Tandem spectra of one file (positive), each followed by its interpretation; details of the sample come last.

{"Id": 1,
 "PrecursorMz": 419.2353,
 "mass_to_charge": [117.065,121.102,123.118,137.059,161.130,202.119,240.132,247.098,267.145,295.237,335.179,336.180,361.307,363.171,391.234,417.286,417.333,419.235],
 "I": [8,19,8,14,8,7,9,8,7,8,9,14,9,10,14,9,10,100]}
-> No confident match or formula. Retention 518 s.

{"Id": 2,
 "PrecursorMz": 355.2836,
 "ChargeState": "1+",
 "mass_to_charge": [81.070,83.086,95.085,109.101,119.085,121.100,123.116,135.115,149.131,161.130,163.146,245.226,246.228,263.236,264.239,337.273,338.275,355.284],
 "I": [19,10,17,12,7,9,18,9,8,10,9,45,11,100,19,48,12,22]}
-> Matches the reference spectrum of MG 18:2: C21H38O4, ion [M+H]+. Retention 521 s.
Annotated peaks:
- 81.070 = C6H9+
- 83.086 = C6H11+
- 95.085 = C7H11+
- 109.101 = C8H13+
- 119.085 = C9H11+
- 121.100 = C9H13+
- 123.116 = C9H15+
- 149.131 = C11H17+
- 245.226 = C18H29+
- 263.236 = C18H31O+ (loss of C3H8O3)
- 337.273 = C21H37O3+ (loss of H2O)
- 355.284 = precursor

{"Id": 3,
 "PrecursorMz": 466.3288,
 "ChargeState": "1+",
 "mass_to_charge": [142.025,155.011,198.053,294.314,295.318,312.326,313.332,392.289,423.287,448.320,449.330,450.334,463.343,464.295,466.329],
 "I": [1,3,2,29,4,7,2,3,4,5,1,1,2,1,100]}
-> Likely formula C23H48NO6P ([M+H]+, ion C23H49NO6P+). Likely class: Glycerophospholipids. (p = 0.93). Retention 502 s.
Annotated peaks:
- 294.314 = C20H40N+
- 423.287 = C21H44O6P+ (loss of C2H5N)
- 466.329 = precursor
Structure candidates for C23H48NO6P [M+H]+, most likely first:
- CCCCCCCCC=CCCCCCCCCNCCOP(=O)(O)OCC(O)CO (in silico), p=9%
- other, p=91%

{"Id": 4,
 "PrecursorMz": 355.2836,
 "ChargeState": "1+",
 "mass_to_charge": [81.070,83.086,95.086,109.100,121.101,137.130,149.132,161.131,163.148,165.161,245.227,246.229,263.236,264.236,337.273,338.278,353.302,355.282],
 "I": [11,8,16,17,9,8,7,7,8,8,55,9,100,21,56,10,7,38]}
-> C21H38O4, seen as [M+H]+: MG 18:2. (monoacylglycerol). Retention 520 s.
Annotated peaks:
- 81.070 = C6H9+
- 83.086 = C6H11+
- 95.086 = C7H11+
- 109.100 = C8H13+
- 121.101 = C9H13+
- 149.132 = C11H17+
- 161.131 = C12H17+
- 163.148 = C12H19+
- 263.236 = C18H31O+ (loss of C3H8O3)
- 337.273 = C21H37O3+ (loss of H2O)
- 355.282 = precursor

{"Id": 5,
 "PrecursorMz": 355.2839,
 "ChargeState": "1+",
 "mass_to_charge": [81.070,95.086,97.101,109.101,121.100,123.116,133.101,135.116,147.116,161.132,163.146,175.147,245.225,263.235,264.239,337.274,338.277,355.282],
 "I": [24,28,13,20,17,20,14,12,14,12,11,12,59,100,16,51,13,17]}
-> C21H38O4, seen as [M+H]+: MG 18:2. Class: monoacylglycerol. Retention 523 s.
Annotated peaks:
- 81.070 = C6H9+
- 95.086 = C7H11+
- 97.101 = C7H13+
- 109.101 = C8H13+
- 121.100 = C9H13+
- 123.116 = C9H15+
- 133.101 = C10H13+
- 135.116 = C10H15+
- 147.116 = C11H15+
- 161.132 = C12H17+
- 175.147 = C13H19+
- 245.225 = C18H29+
- 263.235 = C18H31O+ (loss of C3H8O3)
- 355.282 = precursor

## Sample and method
Organism: Mus musculus
Acquired on: maXis
Sample metadata: treatment: saline control; material: feces
Dataset: CalTech murine model autism study
